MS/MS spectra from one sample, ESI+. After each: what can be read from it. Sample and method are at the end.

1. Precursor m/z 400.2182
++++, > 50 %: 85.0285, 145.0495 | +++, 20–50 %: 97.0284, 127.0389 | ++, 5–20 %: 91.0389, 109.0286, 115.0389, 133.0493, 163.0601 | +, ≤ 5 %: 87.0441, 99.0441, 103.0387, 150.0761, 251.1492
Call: Ion C16H34NO10+, likely [M+NH4]+ of C16H30O10; structure open. Eluted at 1.9 min.
Chance of each structure for C16H30O10 [M+NH4]+: 0.13 CC(C)CCOC1OC(COC2OCC(O)C(O)C2O)C(O)C(O)C1O | 0.07 CCCCCOC1OC(COC2OCC(O)C(O)C2O)C(O)C(O)C1O (in silico) | 0.80 none of these
Annotated peaks: 85.0285 C4H5O2+ | 91.0389 C3H7O3+ | 97.0284 C5H5O2+ | 99.0441 C5H7O2+ | 103.0387 C4H7O3+ | 109.0286 C6H5O2+ | 115.0389 C5H7O3+ | 127.0389 C6H7O3+ | 133.0493 C5H9O4+ | 145.0495 C6H9O4+ | 163.0601 C6H11O5+ | 251.1492 C11H23O6+ (C5H11NO4 lost)

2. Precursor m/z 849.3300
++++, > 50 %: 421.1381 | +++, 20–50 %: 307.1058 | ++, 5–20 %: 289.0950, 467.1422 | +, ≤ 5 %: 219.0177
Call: No annotation. Eluted at 2.0 min.

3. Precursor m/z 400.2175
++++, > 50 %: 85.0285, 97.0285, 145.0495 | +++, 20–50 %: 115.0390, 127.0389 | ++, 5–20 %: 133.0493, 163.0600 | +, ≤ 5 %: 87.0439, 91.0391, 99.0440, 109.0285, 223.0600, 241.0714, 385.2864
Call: Ion C16H34NO10+, likely [M+NH4]+ of C16H30O10; structure open. Likely class: Fatty Acyls. Eluted at 2.1 min.
Chance of each structure for C16H30O10 [M+NH4]+: 0.10 CC(C)CCOC1OC(COC2OCC(O)C(O)C2O)C(O)C(O)C1O | 0.08 CCCCCOC1OC(COC2OCC(O)C(O)C2O)C(O)C(O)C1O (in silico) | 0.82 none of these
Annotated peaks: 85.0285 C4H5O2+ | 91.0391 C3H7O3+ | 97.0285 C5H5O2+ | 109.0285 C6H5O2+ | 115.0390 C5H7O3+ | 127.0389 C6H7O3+ | 133.0493 C5H9O4+ | 145.0495 C6H9O4+ | 163.0600 C6H11O5+

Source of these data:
Source: Cucumis melo
Instrument: Q Exactive
Treatment: Pseudomonas 1606 plus Bacillus FZB42
Time: 5 days
Material: root, start section
Data set: bacterized roots
